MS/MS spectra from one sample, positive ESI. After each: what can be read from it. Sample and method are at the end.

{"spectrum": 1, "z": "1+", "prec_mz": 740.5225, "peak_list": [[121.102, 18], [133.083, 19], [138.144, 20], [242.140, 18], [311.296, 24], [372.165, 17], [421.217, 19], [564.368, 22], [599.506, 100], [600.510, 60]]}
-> PE 36:4, C41H74NO8P, [M+H]+; phosphatidylethanolamine by its class-specific fragments. Only the total of carbons and double bonds is known. Retention 433 s.
Annotated peaks: 600.510: C35H71NO4P+ | 599.506: C39H67O4+ | 564.368: C28H55NO8P+ | 311.296: C20H39O2+ | 242.140: C12H20NO4+ | 121.102: C9H13+

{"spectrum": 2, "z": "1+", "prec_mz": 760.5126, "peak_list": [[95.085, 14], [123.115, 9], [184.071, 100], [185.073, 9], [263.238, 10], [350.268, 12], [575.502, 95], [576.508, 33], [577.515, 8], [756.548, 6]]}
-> Level 3: PS 34:2 | C40H74NO10P | [M+H]+. Retention 478 s.
Annotated peaks: 576.508: C33H71NO4P+ | 575.502: C37H67O4+ | 350.268: C21H36NO3+ | 263.238: C18H31O+ | 95.085: C7H11+

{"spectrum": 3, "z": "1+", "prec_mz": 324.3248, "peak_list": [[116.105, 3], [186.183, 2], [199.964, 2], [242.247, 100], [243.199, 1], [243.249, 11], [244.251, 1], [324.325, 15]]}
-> Likely formula C21H41NO ([M+H]+, ion C21H42NO+). Retention 479 s.
Annotated peaks: 324.325: C21H42NO+ precursor | 242.247: C15H32NO+ (loss of C6H10)
Candidates for C21H41NO [M+H]+, with the chance of each: CCCCCCCCCCCCCCC(=O)NC1CCCCC1 (in silico): 0.10 | something else: 0.90

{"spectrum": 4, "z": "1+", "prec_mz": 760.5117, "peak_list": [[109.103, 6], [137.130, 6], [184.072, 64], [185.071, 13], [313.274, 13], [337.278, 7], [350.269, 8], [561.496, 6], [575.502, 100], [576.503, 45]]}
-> Level 3: PS 34:2 | C40H74NO10P | [M+H]+. Only the total of carbons and double bonds is known. Retention 479 s.
Annotated peaks: 575.502: C37H67O4+ | 350.269: C21H36NO3+ | 313.274: C19H37O3+

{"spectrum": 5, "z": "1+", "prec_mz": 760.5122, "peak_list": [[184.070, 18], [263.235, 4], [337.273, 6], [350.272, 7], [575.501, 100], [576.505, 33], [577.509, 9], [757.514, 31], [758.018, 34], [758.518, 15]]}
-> Level 3: PS 34:2 | C40H74NO10P | [M+H]+. Retention 517 s.
Annotated peaks: 575.501: C37H67O4+ | 350.272: C21H36NO3+ | 337.273: C21H37O3+ | 263.235: C18H31O+

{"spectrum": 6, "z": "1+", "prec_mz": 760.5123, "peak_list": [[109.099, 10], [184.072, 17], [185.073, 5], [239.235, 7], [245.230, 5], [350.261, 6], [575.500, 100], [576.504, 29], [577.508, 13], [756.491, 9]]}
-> Lipid: PS 34:2 (C40H74NO10P, [M+H]+). Sum composition; the individual chains are not resolved. Retention 532 s.

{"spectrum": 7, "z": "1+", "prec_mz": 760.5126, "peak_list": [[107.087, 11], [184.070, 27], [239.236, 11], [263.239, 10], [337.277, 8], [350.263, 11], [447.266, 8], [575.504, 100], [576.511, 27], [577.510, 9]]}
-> PS 34:2, C40H74NO10P, [M+H]+; phosphatidylserine by its class-specific fragments. Sum composition; the individual chains are not resolved. Retention 533 s.
Annotated peaks: 576.511: C33H71NO4P+ | 575.504: C37H67O4+ | 263.239: C18H31O+ | 239.236: C16H31O+ | 107.087: C8H11+

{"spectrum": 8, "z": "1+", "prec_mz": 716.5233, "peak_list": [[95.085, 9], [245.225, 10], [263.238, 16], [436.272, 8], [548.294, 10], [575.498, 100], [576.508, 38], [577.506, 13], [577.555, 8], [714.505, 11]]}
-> PE 34:2, C39H74NO8P, [M+H]+; phosphatidylethanolamine by its class-specific fragments. Retention 545 s.
Annotated peaks: 577.555: C38H73O3+ | 576.508: C33H71NO4P+ | 263.238: C18H31O+ | 95.085: C7H11+

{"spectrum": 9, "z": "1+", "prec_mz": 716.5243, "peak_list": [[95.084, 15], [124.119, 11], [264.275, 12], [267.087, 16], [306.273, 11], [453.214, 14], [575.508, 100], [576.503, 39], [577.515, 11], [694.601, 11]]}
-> Fragments are those of a phosphatidylethanolamine. Mass fits PE 34:2, C39H74NO8P, as [M+H]+. Sum composition; the individual chains are not resolved. Retention 547 s.
Annotated peaks: 575.508: C37H67O4+

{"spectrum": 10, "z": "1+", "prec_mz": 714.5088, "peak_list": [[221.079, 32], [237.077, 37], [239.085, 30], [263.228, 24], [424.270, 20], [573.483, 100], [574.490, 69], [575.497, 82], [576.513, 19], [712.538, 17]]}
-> PE 34:3, C39H72NO8P, [M+H]+; phosphatidylethanolamine by its class-specific fragments. Retention 557 s.
Annotated peaks: 237.077: C12H13O5+ | 221.079: C12H13O4+

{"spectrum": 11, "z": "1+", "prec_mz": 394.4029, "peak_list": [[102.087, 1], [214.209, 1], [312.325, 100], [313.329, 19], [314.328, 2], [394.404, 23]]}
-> Likely formula C26H51NO ([M+H]+, ion C26H52NO+). Likely class: Fatty Acyls. Retention 558 s.
Annotated peaks: 394.404: C26H52NO+ precursor | 312.325: C20H42NO+ (loss of C6H10)
Candidates for C26H51NO [M+H]+, with the chance of each: CCCCCCCCCCCCCCCCCCCC(=O)NC1CCCCC1 (in silico): 0.17 | something else: 0.83

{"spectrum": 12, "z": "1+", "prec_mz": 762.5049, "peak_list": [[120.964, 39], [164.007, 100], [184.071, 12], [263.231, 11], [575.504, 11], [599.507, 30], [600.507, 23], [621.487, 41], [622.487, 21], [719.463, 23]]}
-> Composition C41H74NNaO8P+; not identified further. Likely class: Glycerophospholipids. Retention 577 s.
Annotated peaks: 719.463: C39H69NaO8P+ (loss of C2H5N) | 622.487: C40H64NO4+ | 599.507: C39H67O4+ | 164.007: C6H5NaO4+•

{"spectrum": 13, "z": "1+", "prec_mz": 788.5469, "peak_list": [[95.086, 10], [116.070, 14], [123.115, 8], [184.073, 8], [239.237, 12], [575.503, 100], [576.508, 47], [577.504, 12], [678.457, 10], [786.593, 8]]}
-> Likely formula C42H78NO10P ([M+H]+, ion C42H79NO10P+). Likely class: Glycerophospholipids. Retention 610 s.
Annotated peaks: 577.504: C33H69O7+ | 575.503: C37H67O4+ | 239.237: C16H31O+ | 184.073: C5H15NO4P+ | 116.070: C5H10NO2+ | 95.086: C7H11+
Candidates for C42H78NO10P [M+H]+, with the chance of each: CCCCCC=CCC=CCCCCCCCC(=O)OC(COC(=O)CCCCCCCCCCCCCCC)COP(=O)(O)OCCNC(C)C(=O)O: 0.21 | something else: 0.79

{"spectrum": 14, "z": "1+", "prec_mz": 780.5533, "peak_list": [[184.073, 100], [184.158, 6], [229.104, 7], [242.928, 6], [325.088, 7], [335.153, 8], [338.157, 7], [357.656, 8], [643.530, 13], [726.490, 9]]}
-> PC 36:5, C44H78NO8P, [M+H]+; phosphatidylcholine by its class-specific fragments. Retention 674 s.
Annotated peaks: 643.530: C41H71O5+ | 184.073: C5H15NO4P+

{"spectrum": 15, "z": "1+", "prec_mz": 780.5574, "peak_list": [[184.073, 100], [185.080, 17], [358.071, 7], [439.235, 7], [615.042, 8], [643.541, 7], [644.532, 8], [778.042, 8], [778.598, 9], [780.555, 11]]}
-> [M+H]+ of PC 36:5, C44H78NO8P (rule-based lipid annotation). Retention 674 s.
Annotated peaks: 780.555: C44H79NO8P+ precursor | 643.541: C38H76O5P+ | 185.080: C9H13O4+ | 184.073: C5H15NO4P+

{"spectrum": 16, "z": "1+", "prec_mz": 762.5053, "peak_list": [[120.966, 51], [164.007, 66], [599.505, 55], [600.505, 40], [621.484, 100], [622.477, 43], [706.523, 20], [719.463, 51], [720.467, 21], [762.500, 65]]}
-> Lipid PE 36:4 (C41H74NO8P, [M+Na]+); chains and positions are not fixed. This ion alone may not settle the call. Retention 729 s.
Annotated peaks: 719.463: C39H69NaO8P+ (loss of C2H5N) | 621.484: C39H66NaO4+ | 164.007: C6H5NaO4+•

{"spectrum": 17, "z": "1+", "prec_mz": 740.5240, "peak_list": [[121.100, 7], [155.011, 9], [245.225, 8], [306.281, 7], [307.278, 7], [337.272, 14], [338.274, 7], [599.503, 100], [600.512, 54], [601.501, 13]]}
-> Fragments are those of a phosphatidylethanolamine. Mass fits PE 36:4, C41H74NO8P, as [M+H]+. Retention 729 s.
Annotated peaks: 600.512: C35H71NO4P+ | 599.503: C39H67O4+ | 337.272: C21H37O3+ | 306.281: C20H36NO+ | 245.225: C18H29+ | 155.011: C3H8O5P+

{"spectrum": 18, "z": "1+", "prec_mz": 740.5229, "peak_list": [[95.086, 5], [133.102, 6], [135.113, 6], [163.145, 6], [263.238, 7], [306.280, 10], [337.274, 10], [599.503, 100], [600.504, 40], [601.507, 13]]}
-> Lipid: PE 36:4 (C41H74NO8P, [M+H]+). Retention 730 s.
Annotated peaks: 599.503: C39H67O4+ | 337.274: C21H37O3+ | 306.280: C20H36NO+ | 263.238: C18H31O+ | 133.102: C10H13+ | 95.086: C7H11+

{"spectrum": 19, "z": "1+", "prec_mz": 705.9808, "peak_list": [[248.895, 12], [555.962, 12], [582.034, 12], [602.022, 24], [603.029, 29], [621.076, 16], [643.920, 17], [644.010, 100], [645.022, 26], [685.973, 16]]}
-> Formula C19H22FNO20S2 ([M+K]+), rings plus double bonds: 9. No structure assigned. Retention 813 s.
Annotated peaks: 685.973: C19H21KNO20S2+ (loss of HF) | 644.010: C19H22FKO19S+• | 643.920: C17H14FKO19S2+• | 602.022: C17H22FKNO17S+ | 248.895: CH3FKO7S2+

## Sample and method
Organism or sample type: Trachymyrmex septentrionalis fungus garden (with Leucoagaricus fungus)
Instrument: maXis
Run details: method: UPLC C18 reversed phase, maXis Q-TOF, ESI positive; extract: dichloromethane-methanol 2:1; latitude and longitude as deposited: 33.08 N, 81.77 W; health: healthy; material: fungus garden; setting: Georgia (colony collection site)
Title: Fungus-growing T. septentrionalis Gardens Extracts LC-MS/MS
